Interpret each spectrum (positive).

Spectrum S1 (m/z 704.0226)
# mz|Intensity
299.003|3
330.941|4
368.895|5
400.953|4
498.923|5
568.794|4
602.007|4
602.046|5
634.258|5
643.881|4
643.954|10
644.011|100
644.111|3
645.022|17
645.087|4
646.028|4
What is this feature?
C21H24BrFN3O18+ fits the precursor and fragments; [M+H]+ of C21H23BrFN3O18. Structure not assigned. It comes off at 87 s.
Peak formulas, by exact mass: 368.895: C5H6BrO14+ | 643.954: C19H16BrFNO18+ | 644.011: C20H23BrNO18+ | 645.022: C20H23BrFN2O16+

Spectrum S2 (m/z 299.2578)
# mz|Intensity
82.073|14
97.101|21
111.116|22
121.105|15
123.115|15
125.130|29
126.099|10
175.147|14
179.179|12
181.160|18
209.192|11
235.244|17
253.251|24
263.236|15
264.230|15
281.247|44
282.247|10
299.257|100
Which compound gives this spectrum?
Composition C18H35O3+; not identified further. Estimated probability 0.98. It comes off at 290 s.
Peak formulas, by exact mass: 97.101: C7H13+ | 111.116: C8H15+ | 123.115: C9H15+ | 179.179: C13H23+ | 181.160: C12H21O+ | 209.192: C14H25O+ | 235.244: C17H31+ | 253.251: C17H33O+ | 263.236: C18H31O+ | 281.247: C18H33O2+ | 299.257: precursor

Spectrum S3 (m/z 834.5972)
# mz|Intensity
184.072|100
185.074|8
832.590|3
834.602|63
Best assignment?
[M+H]+ of PC 40:6, C48H84NO8P (rule-based lipid annotation). It comes off at 312 s.
Peak formulas, by exact mass: 184.072: C5H15NO4P+ | 834.602: precursor

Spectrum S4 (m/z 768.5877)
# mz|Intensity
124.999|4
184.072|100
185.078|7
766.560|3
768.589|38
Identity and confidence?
ether phosphatidylcholine; PC O-36:4; C44H82NO7P; [M+H]+. It comes off at 317 s.
Peak formulas, by exact mass: 184.072: C5H15NO4P+ | 768.589: precursor

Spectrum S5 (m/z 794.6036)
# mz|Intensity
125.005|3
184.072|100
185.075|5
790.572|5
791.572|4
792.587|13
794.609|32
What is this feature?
ether phosphatidylcholine; PC O-38:5; C46H84NO7P; [M+H]+. It comes off at 318 s.
Peak formulas, by exact mass: 184.072: C5H15NO4P+ | 794.609: precursor

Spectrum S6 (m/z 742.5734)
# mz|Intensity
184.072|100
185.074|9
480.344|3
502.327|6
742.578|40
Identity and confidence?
Level 3: PC O-34:3 | C42H80NO7P | [M+H]+. It comes off at 322 s.
Peak formulas, by exact mass: 184.072: C5H15NO4P+ | 502.327: C26H49NO6P+ | 742.578: precursor

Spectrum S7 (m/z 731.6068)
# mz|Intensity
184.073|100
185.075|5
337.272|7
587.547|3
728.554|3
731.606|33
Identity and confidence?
Fragments are those of a sphingomyelin. Mass fits SM 36:1;O2, C41H83N2O6P, as [M+H]+. It comes off at 324 s.
Peak formulas, by exact mass: 184.073: C5H15NO4P+ | 731.606: precursor

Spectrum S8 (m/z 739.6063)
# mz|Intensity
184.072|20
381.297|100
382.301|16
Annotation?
Composition C42H84NaO8+; not identified further. Estimated probability 0.96. It comes off at 333 s.

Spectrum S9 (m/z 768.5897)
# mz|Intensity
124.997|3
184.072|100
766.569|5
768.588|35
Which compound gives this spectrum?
Lipid: PC O-36:4 (C44H82NO7P, [M+H]+). It comes off at 361 s.
Peak formulas, by exact mass: 184.072: C5H15NO4P+ | 768.588: precursor

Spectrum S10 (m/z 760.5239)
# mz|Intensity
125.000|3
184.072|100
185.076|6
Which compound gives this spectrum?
Level 3: PC O-36:8 | C44H74NO7P | [M+H]+. It comes off at 436 s.
Peak formulas, by exact mass: 184.072: C5H15NO4P+

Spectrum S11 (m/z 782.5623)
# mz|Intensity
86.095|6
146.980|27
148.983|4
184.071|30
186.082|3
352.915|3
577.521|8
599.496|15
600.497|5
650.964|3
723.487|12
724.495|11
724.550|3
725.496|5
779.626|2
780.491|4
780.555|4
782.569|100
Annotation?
Composition C42H82NNaO8P+; not identified further. Likely class: Glycerophospholipids. Estimated probability 1.00. It comes off at 441 s.
Peak formulas, by exact mass: 86.095: C5H12N+ | 600.497: C36H67NNaO4+ | 723.487: C39H73NaO8P+ | 724.495: C38H72NNaO8P+ | 782.569: precursor

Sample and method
Organism: Homo sapiens
Acquired on: maXis
Preparation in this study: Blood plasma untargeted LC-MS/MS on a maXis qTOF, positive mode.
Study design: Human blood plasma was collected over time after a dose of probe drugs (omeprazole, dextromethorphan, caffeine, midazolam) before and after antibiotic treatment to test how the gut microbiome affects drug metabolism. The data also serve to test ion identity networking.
Method: LC-MS/MS positive mode maXis
Treatment: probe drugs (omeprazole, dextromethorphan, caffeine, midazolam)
Clinical group: before antibiotics
Time: 480 min after dosing
Material: blood plasma
Data set: INN - Drug Metabolism Blood
